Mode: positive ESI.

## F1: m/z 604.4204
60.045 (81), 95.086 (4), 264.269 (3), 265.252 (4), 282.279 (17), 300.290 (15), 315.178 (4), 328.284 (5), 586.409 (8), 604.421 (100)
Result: Ion formula probably C35H58NO7+. Confidence 0.61. Elutes at 7.4 min.
Peak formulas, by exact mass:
  604.421 C35H58NO7+ precursor
  586.409 C35H56NO6+ (loss of H2O)
  328.284 C19H38NO3+
  300.290 C18H38NO2+
  282.279 C18H36NO+
  265.252 C18H33O+
  95.086 C7H11+
  60.045 C2H6NO+

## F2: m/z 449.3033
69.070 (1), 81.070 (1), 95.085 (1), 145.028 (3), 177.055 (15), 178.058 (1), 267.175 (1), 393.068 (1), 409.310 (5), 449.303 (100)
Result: Ion formula C28H42NaO3+; adduct and structure open. Likely class: Steroids and steroid derivatives. Another ion of the same compound would help confirm this. Confidence 0.91. Elutes at 7.7 min.
Peak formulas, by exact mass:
  449.303 C28H42NaO3+ precursor
  409.310 C28H41O2+ (loss of HNaO)
  267.175 C19H23O+
  177.055 C10H9O3+
  145.028 C9H5O2+
  95.085 C7H11+
  81.070 C6H9+
  69.070 C5H9+

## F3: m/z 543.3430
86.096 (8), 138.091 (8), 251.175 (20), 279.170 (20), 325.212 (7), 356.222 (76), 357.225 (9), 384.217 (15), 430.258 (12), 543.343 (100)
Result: Ion formula C31H47N2O6+; adduct and structure open. Another ion of the same compound would help confirm this. Confidence 0.93. Elutes at 7.7 min.
Peak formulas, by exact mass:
  543.343 C31H47N2O6+ precursor
  430.258 C25H36NO5+
  384.217 C23H30NO4+
  356.222 C22H30NO3+
  325.212 C17H29N2O4+
  279.170 C15H23N2O3+
  251.175 C14H23N2O2+
  138.091 C8H12NO+
  86.096 C5H12N+

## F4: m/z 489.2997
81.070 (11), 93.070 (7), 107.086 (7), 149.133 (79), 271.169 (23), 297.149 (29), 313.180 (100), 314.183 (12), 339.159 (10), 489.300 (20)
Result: Formula only (level 4): ion C32H41O4+; adduct uncertain. Elutes at 8.6 min.
Peak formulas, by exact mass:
  489.300 C32H41O4+ precursor
  339.159 C21H23O4+
  313.180 C20H25O3+
  297.149 C19H21O3+
  271.169 C18H23O2+
  149.133 C11H17+
  107.086 C8H11+
  93.070 C7H9+
  81.070 C6H9+

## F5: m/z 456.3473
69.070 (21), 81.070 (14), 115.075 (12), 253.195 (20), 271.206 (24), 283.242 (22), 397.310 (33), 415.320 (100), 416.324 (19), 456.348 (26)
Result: Ion formula probably C29H46NO3+. Confidence 0.55. Elutes at 8.7 min.
Peak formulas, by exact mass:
  456.348 C29H46NO3+ precursor
  415.320 C27H43O3+ (loss of C2H3N)
  397.310 C27H41O2+ (loss of C2H5NO)
  283.242 C21H31+
  271.206 C19H27O+
  253.195 C19H25+
  115.075 C6H11O2+
  81.070 C6H9+
  69.070 C5H9+

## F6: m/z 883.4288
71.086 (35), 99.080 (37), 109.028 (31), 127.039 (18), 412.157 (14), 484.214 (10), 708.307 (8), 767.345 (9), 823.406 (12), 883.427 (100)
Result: Likely formula C42H68O18 ([M+Na]+, ion C42H68NaO18+). Confidence 0.93. Elutes at 8.7 min.
Peak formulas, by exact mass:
  883.427 C42H68NaO18+ precursor
  823.406 C40H64NaO16+ (loss of C2H4O2)
  767.345 C36H56NaO16+
  127.039 C6H7O3+
  109.028 C6H5O2+
  99.080 C6H11O+
  71.086 C5H11+

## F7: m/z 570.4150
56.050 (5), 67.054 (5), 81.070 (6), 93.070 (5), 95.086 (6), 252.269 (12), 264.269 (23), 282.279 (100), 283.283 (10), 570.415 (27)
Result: Ion formula C35H56NO5+; adduct and structure open. Confidence 0.94. Elutes at 9.2 min.
Peak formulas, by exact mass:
  570.415 C35H56NO5+ precursor
  282.279 C18H36NO+
  264.269 C18H34N+
  252.269 C17H34N+
  95.086 C7H11+
  93.070 C7H9+
  81.070 C6H9+
  67.054 C5H7+
  56.050 C3H6N+

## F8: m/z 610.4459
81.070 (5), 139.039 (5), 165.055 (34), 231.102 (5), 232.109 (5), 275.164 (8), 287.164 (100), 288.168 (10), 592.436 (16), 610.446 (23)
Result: Level 4: C38H60NO5+. Elutes at 9.2 min.
Peak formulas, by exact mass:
  610.446 C38H60NO5+ precursor
  592.436 C38H58NO4+ (loss of H2O)
  287.164 C18H23O3+
  275.164 C17H23O3+
  231.102 C14H15O3+
  165.055 C9H9O3+
  139.039 C7H7O3+
  81.070 C6H9+

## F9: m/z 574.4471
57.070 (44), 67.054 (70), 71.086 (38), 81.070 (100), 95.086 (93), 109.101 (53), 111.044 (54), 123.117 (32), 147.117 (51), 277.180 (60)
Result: Likely formula C35H56O5 ([M+NH4]+, ion C35H60NO5+). Confidence 0.98. Elutes at 9.2 min.
Peak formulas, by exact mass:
  277.180 C17H25O3+
  123.117 C9H15+
  111.044 C6H7O2+
  109.101 C8H13+
  95.086 C7H11+
  81.070 C6H9+
  71.086 C5H11+
  67.054 C5H7+
  57.070 C4H9+

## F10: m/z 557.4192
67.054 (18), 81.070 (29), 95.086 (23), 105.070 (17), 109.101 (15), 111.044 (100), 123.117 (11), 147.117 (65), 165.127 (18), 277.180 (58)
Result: Ion formula C35H57O5+; adduct and structure open. Another ion of the same compound would help confirm this. Confidence 0.92. Elutes at 9.2 min.
Peak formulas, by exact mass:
  277.180 C17H25O3+
  165.127 C11H17O+
  123.117 C9H15+
  111.044 C6H7O2+
  109.101 C8H13+
  105.070 C8H9+
  95.086 C7H11+
  81.070 C6H9+
  67.054 C5H7+

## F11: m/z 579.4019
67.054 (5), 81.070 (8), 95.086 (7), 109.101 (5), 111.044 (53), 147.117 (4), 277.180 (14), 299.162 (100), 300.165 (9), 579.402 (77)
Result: Likely formula C35H56O5 ([M+Na]+, ion C35H56NaO5+). Another ion of the same compound would help confirm this. Confidence 0.91. Elutes at 9.2 min.
Peak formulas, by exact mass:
  579.402 C35H56NaO5+ precursor
  299.162 C17H24NaO3+
  277.180 C17H25O3+
  111.044 C6H7O2+
  109.101 C8H13+
  95.086 C7H11+
  81.070 C6H9+
  67.054 C5H7+

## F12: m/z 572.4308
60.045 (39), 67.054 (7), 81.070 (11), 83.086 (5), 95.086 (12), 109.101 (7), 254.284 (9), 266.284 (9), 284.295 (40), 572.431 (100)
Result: Ion formula probably C35H58NO5+. Confidence 0.74. Elutes at 9.3 min.
Peak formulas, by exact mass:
  572.431 C35H58NO5+ precursor
  284.295 C18H38NO+
  266.284 C18H36N+
  254.284 C17H36N+
  109.101 C8H13+
  95.086 C7H11+
  83.086 C6H11+
  81.070 C6H9+
  67.054 C5H7+
  60.045 C2H6NO+

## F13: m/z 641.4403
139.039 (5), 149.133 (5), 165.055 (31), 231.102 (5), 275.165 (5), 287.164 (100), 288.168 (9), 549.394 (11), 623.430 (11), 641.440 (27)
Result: Formula C39H60O7 ([M+H]+), rings plus double bonds: 10. No structure assigned. Elutes at 9.4 min.
Peak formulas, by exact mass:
  641.440 C39H61O7+ precursor
  623.430 C39H59O6+ (loss of H2O)
  549.394 C36H53O4+ (loss of C3H8O3)
  287.164 C18H23O3+
  275.165 C17H23O3+
  231.102 C14H15O3+
  165.055 C9H9O3+
  149.133 C11H17+
  139.039 C7H7O3+

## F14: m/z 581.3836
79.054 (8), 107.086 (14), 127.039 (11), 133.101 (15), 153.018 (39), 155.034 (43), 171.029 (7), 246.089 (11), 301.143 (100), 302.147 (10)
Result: Ion formula probably C36H53O6+. Confidence 0.81. Elutes at 9.4 min.
Peak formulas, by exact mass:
  301.143 C18H21O4+
  246.089 C14H14O4+•
  171.029 C7H7O5+
  155.034 C7H7O4+
  153.018 C7H5O4+
  127.039 C6H7O3+
  107.086 C8H11+
  79.054 C6H7+

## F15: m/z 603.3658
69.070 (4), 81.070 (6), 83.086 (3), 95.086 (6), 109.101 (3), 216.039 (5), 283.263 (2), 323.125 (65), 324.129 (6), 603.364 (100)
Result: Likely formula C36H52O6 ([M+Na]+, ion C36H52NaO6+). Confidence 0.94. Elutes at 9.4 min.
Peak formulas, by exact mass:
  603.364 C36H52NaO6+ precursor
  323.125 C18H20NaO4+
  109.101 C8H13+
  95.086 C7H11+
  83.086 C6H11+
  81.070 C6H9+
  69.070 C5H9+
Structure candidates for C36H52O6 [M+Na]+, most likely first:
  4% CCCCCC=CCC=CCCCCCCCC(=O)Oc1cc(OC)c2c(c1C=O)OC(C)(CC(=O)C=C(C)C)CC2
  4% CCCCCC=CCC=CCCCCCCCC(=O)Oc1cc(O)cc2c1C(=O)OC(C)CCCC(=O)CCCC=C2 (in silico)
  4% CCCCCC=CCC=CCCCCCCCC(=O)Oc1cc(O)c2c(c1)C=CCCCC(=O)CCCC(C)OC2=O (in silico)
  88% not listed

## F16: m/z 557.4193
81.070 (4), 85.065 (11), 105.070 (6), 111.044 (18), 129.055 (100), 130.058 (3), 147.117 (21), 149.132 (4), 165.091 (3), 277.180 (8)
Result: Ion formula probably C35H57O5+. Confidence 0.82. Elutes at 9.6 min.
Peak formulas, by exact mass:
  277.180 C17H25O3+
  129.055 C6H9O3+
  111.044 C6H7O2+
  105.070 C8H9+
  85.065 C5H9O+

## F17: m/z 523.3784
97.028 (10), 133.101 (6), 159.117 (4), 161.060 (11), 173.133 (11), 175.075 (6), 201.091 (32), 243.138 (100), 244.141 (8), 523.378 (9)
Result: Ion formula probably C34H51O4+. Confidence 0.85. Elutes at 9.6 min.
Peak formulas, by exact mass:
  523.378 C34H51O4+ precursor
  243.138 C16H19O2+
  201.091 C13H13O2+
  175.075 C11H11O2+
  173.133 C13H17+
  161.060 C10H9O2+
  159.117 C12H15+
  97.028 C5H5O2+

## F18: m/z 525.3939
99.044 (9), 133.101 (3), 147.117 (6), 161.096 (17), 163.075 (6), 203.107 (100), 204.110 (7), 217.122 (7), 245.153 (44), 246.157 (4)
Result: Ion formula C34H53O4+; adduct and structure open. Confidence 0.95. Elutes at 9.8 min.
Peak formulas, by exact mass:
  245.153 C16H21O2+
  217.122 C14H17O2+
  203.107 C13H15O2+
  163.075 C10H11O2+
  161.096 C11H13O+
  99.044 C5H7O2+

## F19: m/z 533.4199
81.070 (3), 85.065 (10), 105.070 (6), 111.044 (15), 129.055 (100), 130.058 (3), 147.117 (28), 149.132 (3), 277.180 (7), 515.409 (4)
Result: Ion formula probably C33H57O5+. Confidence 0.65. Elutes at 9.9 min.
Peak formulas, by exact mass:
  277.180 C17H25O3+
  129.055 C6H9O3+
  111.044 C6H7O2+
  105.070 C8H9+
  85.065 C5H9O+

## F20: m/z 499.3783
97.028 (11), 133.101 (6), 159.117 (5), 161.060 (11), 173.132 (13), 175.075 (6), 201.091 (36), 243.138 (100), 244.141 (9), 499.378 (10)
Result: Ion formula C32H51O4+; adduct and structure open. Confidence 0.94. Elutes at 10.0 min.
Peak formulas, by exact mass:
  499.378 C32H51O4+ precursor
  243.138 C16H19O2+
  201.091 C13H13O2+
  175.075 C11H11O2+
  173.132 C13H17+
  161.060 C10H9O2+
  159.117 C12H15+
  97.028 C5H5O2+

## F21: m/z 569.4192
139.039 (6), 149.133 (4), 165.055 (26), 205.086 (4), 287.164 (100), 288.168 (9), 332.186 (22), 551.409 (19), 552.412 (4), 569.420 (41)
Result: Ion formula C36H57O5+; adduct and structure open. Confidence 0.93. Elutes at 10.1 min.
Peak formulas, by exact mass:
  569.420 C36H57O5+ precursor
  551.409 C36H55O4+ (loss of H2O)
  287.164 C18H23O3+
  205.086 C12H13O3+
  165.055 C9H9O3+
  149.133 C11H17+
  139.039 C7H7O3+

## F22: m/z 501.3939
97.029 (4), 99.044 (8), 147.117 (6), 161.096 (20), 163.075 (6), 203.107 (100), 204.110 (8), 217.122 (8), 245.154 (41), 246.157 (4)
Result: Ion formula C32H53O4+; adduct and structure open. Confidence 0.98. Elutes at 10.2 min.
Peak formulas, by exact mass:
  245.154 C16H21O2+
  217.122 C14H17O2+
  203.107 C13H15O2+
  163.075 C10H11O2+
  161.096 C11H13O+
  99.044 C5H7O2+

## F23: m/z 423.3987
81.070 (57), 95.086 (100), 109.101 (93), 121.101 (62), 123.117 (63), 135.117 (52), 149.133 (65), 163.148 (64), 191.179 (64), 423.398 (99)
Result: Ion formula C31H51+; adduct and structure open. Confidence 0.92. Elutes at 11.0 min.
Peak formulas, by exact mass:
  423.398 C31H51+ precursor
  191.179 C14H23+
  163.148 C12H19+
  149.133 C11H17+
  135.117 C10H15+
  123.117 C9H15+
  109.101 C8H13+
  95.086 C7H11+
  81.070 C6H9+

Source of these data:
Organism or sample type: Alternaria
Acquired on: Q Exactive
Time: 3 weeks
Extract: ethyl acetate
Material: fungal culture extract
Method: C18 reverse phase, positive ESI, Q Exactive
Data set: Chemical and Genetic Fungal Diversity
Accession: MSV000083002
